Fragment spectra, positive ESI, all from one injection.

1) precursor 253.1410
m/z 86.0966 1 | 147.0805 1 | 161.0958 1 | 165.0910 1 | 189.0907 1 | 193.0859 1 | 195.0991 63 C9H16NaO3+ | 207.1016 1 | 207.1151 1 | 208.0964 2 | 211.1127 1 | 217.0849 1 | 225.0915 1 | 235.1100 1 | 253.1407 100 C12H22NaO4+ (precursor)
Which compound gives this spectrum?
The ion is C12H22NaO4+. (p = 0.92). tR 4.2 min.

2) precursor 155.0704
m/z 67.0539 2 | 71.0489 2 | 79.0539 2 | 81.0696 12 C6H9+ | 85.0645 18 C5H9O+ | 91.0540 4 C7H7+ | 93.0695 5 C7H9+ | 95.0488 23 C6H7O+ | 95.0852 2 | 99.0440 1 | 109.0645 100 C7H9O+ | 109.1009 2 | 111.0797 1 | 113.0595 18 C6H9O2+ | 127.0752 9 C7H11O2+ | 137.0596 49 C8H9O2+ | 137.0956 3 | 155.0702 80 C8H11O3+ (precursor)
Annotation?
The ion is C8H11O3+. (p = 0.99). tR 4.1 min.

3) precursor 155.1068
m/z 67.0540 12 C5H7+ | 72.9367 2 | 79.0540 3 | 81.0697 15 C6H9+ | 85.0278 4 | 85.0643 9 C5H9O+ | 93.0693 5 C7H9+ | 95.0489 19 C6H7O+ | 95.0852 55 C7H11+ | 97.0645 27 C6H9O+ | 98.9837 5 | 99.0439 9 C5H7O2+ | 99.1348 2 | 101.0116 2 | 107.0849 5 C8H11+ | 109.0646 100 C7H9O+ | 109.1009 89 C8H13+ | 111.0803 6 C7H11O+ | 113.0593 11 C6H9O2+ | 113.0959 2 | 113.9632 5 | 119.0853 4 | 125.8734 2 | 127.0751 6 C7H11O2+ | 131.9739 6 | 137.0596 26 | 137.0961 77 C9H13O+ | 153.0699 3 | 155.1065 39 C9H15O2+ (precursor)
Identity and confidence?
Likely formula C9H14O2 ([M+H]+, ion C9H15O2+). (p = 0.85). tR 3.8 min.

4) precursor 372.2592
m/z 70.0649 1 | 86.0962 2 | 87.0438 2 | 89.0594 100 C4H9O2+ | 90.0628 3 | 107.0699 6 C4H11O3+ | 129.1023 1 | 130.0862 1 | 133.0858 76 C6H13O3+ | 134.0893 4 | 151.0962 1 | 177.1120 11 C8H17O4+ | 195.1226 2 | 239.1482 2 | 283.1750 2 | 327.2003 3
Annotation?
Likely formula C16H34O8 ([M+NH4]+, ion C16H38NO8+). Class: Organooxygen compounds. (p = 0.99). tR 4.5 min.
Possible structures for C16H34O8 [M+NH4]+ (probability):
CCOCCOCCOCCOCCOCCOCCOCCO (30%)
something else (70%)

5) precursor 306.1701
m/z 96.0804 11 C6H10N+ | 110.0712 1 | 119.0858 1 | 120.0804 1 | 125.1199 1 | 141.9946 1 | 143.0843 1 | 156.0768 1 | 167.0698 2 C9H11O3+ | 173.0595 1 | 177.0912 2 C11H13O2+ | 179.0706 1 | 185.0804 2 C9H13O4+ | 190.1226 1 | 191.0704 2 C11H11O3+ | 196.0129 1 | 205.0855 6 C12H13O3+ | 214.0864 2 | 216.1383 1 | 228.1026 1 | 228.1375 10 C15H18NO+ | 246.1481 1 | 256.1330 19 C16H18NO2+ | 260.0911 1 | 260.1646 8 C16H22NO2+ | 260.2005 14 | 262.2155 4 | 270.1483 2 C17H20NO2+ | 273.1364 2 | 274.1435 37 C16H20NO3+ | 288.1597 35 C17H22NO3+ | 288.1952 10 | 306.1700 100 C17H24NO4+ (precursor)
Identity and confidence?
Likely formula C17H23NO4 ([M+H]+, ion C17H24NO4+). (p = 0.86). tR 4.3 min.

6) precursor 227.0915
m/z 100.1118 2 | 111.0440 1 | 121.0646 3 C8H9O+ | 123.0803 2 C8H11O+ | 135.0803 1 C9H11O+ | 139.0752 100 C8H11O2+ | 163.0752 17 C10H11O2+ | 167.0700 2 C9H11O3+ | 181.0858 91 C10H13O3+ | 209.0800 2 C11H13O4+
Identity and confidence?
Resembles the [M+H]+ spectrum of 46-dimethylcurvulinic acid (CC(=O)c1c(O)c(C)c(O)c(C)c1CC(=O)O, m/z 239.0914); the precursor differs by -C. Ion C11H15O5+, neutral C11H14O5. The link is tentative. tR 4.3 min.

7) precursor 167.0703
m/z 70.9250 1 | 79.0539 3 C6H7+ | 80.9542 1 | 81.0449 1 | 81.0697 1 C6H9+ | 83.0850 1 C6H11+ | 91.0539 2 | 93.0695 10 C7H9+ | 95.0490 1 C6H7O+ | 95.0853 3 C7H11+ | 97.0644 5 C6H9O+ | 103.0529 1 | 103.0667 1 | 105.0695 2 | 107.0489 2 C7H7O+ | 107.0853 10 | 109.0643 5 C7H9O+ | 111.0440 1 C6H7O2+ | 111.0801 28 C7H11O+ | 121.0645 20 C8H9O+ | 121.1009 11 | 122.0710 2 | 123.0441 1 C7H7O2+ | 123.0801 7 | 125.0594 8 C7H9O2+ | 125.0956 4 | 131.0858 1 | 139.0752 17 C8H11O2+ | 139.0977 2 | 139.1114 1 | 149.0232 1 | 149.0596 12 C9H9O2+ | 149.0958 14 | 167.0714 100 C9H11O3+ (precursor)
What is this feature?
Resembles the [M+H-H2O]+ spectrum of 3,4-dihydroxyphenylglycol (OCC(O)c1ccc(O)c(O)c1, m/z 153.0546); the precursor differs by +CH2. That gives C9H11O3+. The formula is firmer than the structure. tR 4.2 min.

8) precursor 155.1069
m/z 67.0546 14 C5H7+ | 79.0549 5 C6H7+ | 81.0696 19 C6H9+ | 84.8914 4 | 85.0652 14 C5H9O+ | 93.0701 7 C7H9+ | 95.0490 25 C6H7O+ | 95.0853 38 C7H11+ | 97.0644 26 C6H9O+ | 98.9843 8 | 99.0443 7 C5H7O2+ | 109.0646 100 C7H9O+ | 109.1010 67 C8H13+ | 111.0445 9 C6H7O2+ | 111.0808 11 C7H11O+ | 113.0239 10 | 113.0592 23 C6H9O2+ | 113.9639 9 | 123.0441 5 | 127.0760 13 C7H11O2+ | 131.9751 8 | 137.0597 87 | 137.0960 45 C9H13O+ | 140.0092 4 | 142.1159 4 | 146.1322 4 | 153.0705 10 | 155.1059 45 C9H15O2+ (precursor)
Best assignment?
The ion is C9H15O2+. (p = 0.99). tR 4.2 min.

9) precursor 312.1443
m/z 74.0234 13 | 80.0492 5 C5H6N+ | 88.0390 8 C3H6NO2+ | 95.0853 14 C7H11+ | 119.0854 4 C9H11+ | 120.0805 4 | 126.0548 10 C6H8NO2+ | 133.1010 8 C10H13+ | 141.0909 4 C8H13O2+ (piece *C(C)=CC=CC(C)C(=O)O) | 145.1012 3 C11H13+ | 147.0803 3 C10H11O+ | 147.1165 4 C11H15+ | 152.0705 9 C8H10NO2+ | 157.1011 4 C12H13+ | 161.0960 25 C11H13O+ | 163.0754 3 C10H11O2+ | 165.0908 4 C10H13O2+ | 173.0959 3 C12H13O+ | 174.1277 3 C12H16N+ | 175.1116 12 C12H15O+ | 177.0911 3 C11H13O2+ | 185.0961 3 C13H13O+ | 191.1066 11 C12H15O2+ | 192.1016 3 C11H14NO2+ | 193.1222 25 C12H17O2+ | 198.0760 6 C9H12NO4+ | 202.1225 14 C13H16NO+ | 203.1065 10 C13H15O2+ | 220.1330 28 C13H18NO2+ | 230.1172 7 C14H16NO2+ | 231.1013 3 C14H15O3+ | 248.1279 26 C14H18NO3+ | 266.1384 100 C14H20NO4+ | 276.1220 3 C15H18NO4+ | 294.1335 6 C15H20NO5+ | 312.1430 26 C15H22NO6+ (precursor)
Which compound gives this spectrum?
Putatively 3-Pyrrolidineacetic acid, 2-carboxy-4-[(1Z,3E,5R)-5-carboxy-1-methyl-1,3-hexadien-1-yl]-, (2S,3S,4S)- (C15H21NO6, [M+H]+): CC(=CC=CC(C)C(=O)O)C1CNC(C(=O)O)C1CC(=O)O. (Organic acids and derivatives > Carboxylic acids and derivatives). tR 4.3 min.

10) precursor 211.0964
m/z 69.0332 2 | 81.0696 3 | 83.0489 4 | 85.0282 1 | 91.0539 5 C7H7+ | 95.0488 1 | 95.0852 2 | 97.0281 3 | 97.0642 2 | 99.0438 7 C5H7O2+ | 101.0594 17 C5H9O2+ | 105.0695 2 | 107.0488 1 | 109.0645 24 C7H9O+ | 111.0438 29 C6H7O2+ | 113.0596 3 | 119.0851 1 | 123.0802 16 C8H11O+ | 125.0597 3 | 127.0750 1 | 133.0647 10 C9H9O+ | 135.0437 1 | 137.0953 1 | 139.0747 1 | 141.0908 15 C8H13O2+ | 147.0802 6 C10H11O+ | 151.0752 100 C9H11O2+ | 153.0545 6 C8H9O3+ | 155.0850 1 | 165.0908 25 C10H13O2+ | 169.0858 12 C9H13O3+ | 175.0753 6 C11H11O2+ | 183.0799 1 | 183.1158 1 | 193.0856 18 C11H13O3+ | 211.0954 27 C11H15O4+ (precursor)
Annotation?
The ion is C11H15O4+. (p = 1.00). tR 4.4 min.

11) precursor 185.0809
m/z 69.0700 3 | 83.0491 5 C5H7O+ | 85.0281 42 C4H5O2+ | 93.0696 7 C7H9+ | 95.0854 7 C7H11+ | 97.0646 13 C6H9O+ | 99.0435 9 C5H7O2+ | 104.1245 3 | 109.0280 8 C6H5O2+ | 111.0437 5 C6H7O2+ | 111.0802 10 C7H11O+ | 121.0641 5 C8H9O+ | 121.1003 4 | 123.0806 4 | 125.0594 100 C7H9O2+ | 127.0389 20 C6H7O3+ | 129.0692 14 | 139.0752 29 C8H11O2+ | 139.1111 5 | 142.0776 8 | 143.0848 5 | 149.0590 6 C9H9O2+ | 157.0657 12 | 157.0757 4 | 157.1009 20 | 157.1213 4 | 160.1378 3 | 167.0703 22 C9H11O3+ | 170.1089 6 | 175.0752 3 | 185.0809 35 C9H13O4+ (precursor)
Best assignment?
The ion is C9H13O4+. (p = 0.98). tR 4.5 min.

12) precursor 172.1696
m/z 55.0542 1 C4H7+ | 67.0541 1 C5H7+ | 69.0696 1 C5H9+ | 71.0488 3 C4H7O+ | 73.0646 2 C4H9O+ | 81.0696 9 C6H9+ | 83.0853 5 C6H11+ | 85.0644 1 C5H9O+ | 95.0852 14 C7H11+ | 97.1009 6 C7H13+ | 109.1004 1 C8H13+ | 111.1165 1 C8H15+ | 130.9654 1 | 137.1323 12 C10H17+ | 144.0795 1 | 145.0750 1 | 148.9766 2 | 154.0944 1 | 155.1424 1 C10H19O+ | 172.1694 100 C10H22NO+ (precursor)
Identity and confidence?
The ion is C10H22NO+. (p = 1.00). tR 4.2 min.

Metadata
MS platform: LTQ Orbitrap Elite
Run type: blank
Project: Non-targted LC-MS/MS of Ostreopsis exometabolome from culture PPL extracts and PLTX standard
